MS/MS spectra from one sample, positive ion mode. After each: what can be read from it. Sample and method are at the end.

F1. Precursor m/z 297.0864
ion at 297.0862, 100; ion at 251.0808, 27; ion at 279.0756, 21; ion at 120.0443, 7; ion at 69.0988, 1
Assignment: C16H13N2O4+; most likely C16H12N2O4 as [M+H]+. No structure assigned. Confidence 0.89. tR 422 s.
Candidates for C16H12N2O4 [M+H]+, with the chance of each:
  Oc1cc2[nH]cc(-c3c[nH]c4cc(O)c(O)cc34)c2cc1O 0.22
  2-(5,6-dihydroxy-1H-indol-2-yl)-1H-indole-5,6-diol, Oc1cc2cc(-c3cc4cc(O)c(O)cc4[nH]3)[nH]c2cc1O 0.04
  other 0.74
Peak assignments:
  120.0443: C7H6NO+
  251.0808: C15H11N2O2+ (CH2O2 lost)
  279.0756: C16H11N2O3+ (H2O lost)
  297.0862: precursor

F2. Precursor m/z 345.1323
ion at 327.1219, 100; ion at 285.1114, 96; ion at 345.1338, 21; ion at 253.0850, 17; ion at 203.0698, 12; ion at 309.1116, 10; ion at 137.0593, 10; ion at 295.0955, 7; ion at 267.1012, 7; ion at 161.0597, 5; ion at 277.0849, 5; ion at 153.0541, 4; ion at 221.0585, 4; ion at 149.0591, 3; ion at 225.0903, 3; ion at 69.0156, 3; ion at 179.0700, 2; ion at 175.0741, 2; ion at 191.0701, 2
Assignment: C19H21O6+; most likely C19H20O6 as [M+H]+. No structure assigned. Confidence 0.76. tR 423 s.
Peak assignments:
  137.0593: C8H9O2+
  161.0597: C10H9O2+
  203.0698: C12H11O3+
  253.0850: C16H13O3+ (C3H8O3 lost)
  267.1012: C17H15O3+ (C2H6O3 lost)
  277.0849: C18H13O3+ (CH8O3 lost)
  285.1114: C17H17O4+ (C2H4O2 lost)
  295.0955: C18H15O4+ (CH6O2 lost)
  309.1116: C19H17O4+ (2 H2O lost)
  327.1219: C19H19O5+ (H2O lost)
  345.1338: precursor

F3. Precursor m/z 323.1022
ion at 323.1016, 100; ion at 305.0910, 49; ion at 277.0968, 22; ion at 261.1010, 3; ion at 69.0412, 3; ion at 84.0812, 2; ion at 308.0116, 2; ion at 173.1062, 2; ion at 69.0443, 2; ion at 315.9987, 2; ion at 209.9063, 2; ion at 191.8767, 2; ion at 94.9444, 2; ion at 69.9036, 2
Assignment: C18H15N2O4+; most likely C18H14N2O4 as [M+H]+. No structure assigned. Confidence 0.90. tR 434 s.
Peak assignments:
  277.0968: C17H13N2O2+ (CH2O2 lost)
  305.0910: C18H13N2O3+ (H2O lost)
  323.1016: precursor

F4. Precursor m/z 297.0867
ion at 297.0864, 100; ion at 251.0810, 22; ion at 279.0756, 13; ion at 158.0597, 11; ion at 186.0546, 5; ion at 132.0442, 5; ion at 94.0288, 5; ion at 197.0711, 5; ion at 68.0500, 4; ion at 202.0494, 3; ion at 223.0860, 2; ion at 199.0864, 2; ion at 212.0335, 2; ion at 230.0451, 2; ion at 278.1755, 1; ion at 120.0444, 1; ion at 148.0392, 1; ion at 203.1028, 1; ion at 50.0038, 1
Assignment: C16H13N2O4+; most likely C16H12N2O4 as [M+H]+. No structure assigned. Confidence 0.77. tR 443 s.
Peak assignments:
  68.0500: C4H6N+
  94.0288: C5H4NO+
  120.0444: C7H6NO+
  132.0442: C8H6NO+
  158.0597: C10H8NO+
  186.0546: C11H8NO2+
  197.0711: C12H9N2O+
  199.0864: C12H11N2O+ (C4H2O3 lost)
  202.0494: C11H8NO3+ (C5H5NO lost)
  223.0860: C14H11N2O+ (C2H2O3 lost)
  230.0451: C12H8NO4+ (C4H5N lost)
  251.0810: C15H11N2O2+ (CH2O2 lost)
  279.0756: C16H11N2O3+ (H2O lost)
  297.0864: precursor

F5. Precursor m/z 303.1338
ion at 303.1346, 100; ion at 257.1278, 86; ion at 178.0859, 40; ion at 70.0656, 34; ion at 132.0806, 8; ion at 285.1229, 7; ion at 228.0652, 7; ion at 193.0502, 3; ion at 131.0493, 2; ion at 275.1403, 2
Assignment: C16H19N2O4+; most likely C16H18N2O4 as [M+H]+. No structure assigned. Class: Carboxylic acids and derivatives. Confidence 0.95. tR 446 s.
Candidates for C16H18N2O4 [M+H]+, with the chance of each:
  O=C(O)CN1C(=O)C2CCCN2C(=O)C1Cc1ccccc1 (in silico) 0.16
  other 0.84
Peak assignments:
  70.0656: C4H8N+
  132.0806: C9H10N+
  178.0859: C10H12NO2+
  228.0652: C13H10NO3+ (C3H9NO lost)
  257.1278: C15H17N2O2+ (CH2O2 lost)
  285.1229: C16H17N2O3+ (H2O lost)
  303.1346: precursor

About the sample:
Source: Solanum caavurana
MS platform: Q Exactive Plus
Preparation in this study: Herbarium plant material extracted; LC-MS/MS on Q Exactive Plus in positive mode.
Run details: method: positive mode, Q Exactive Plus; material: herbarium plant specimen
Dataset: RFA Herbarium Solanum samples 2018
Accession: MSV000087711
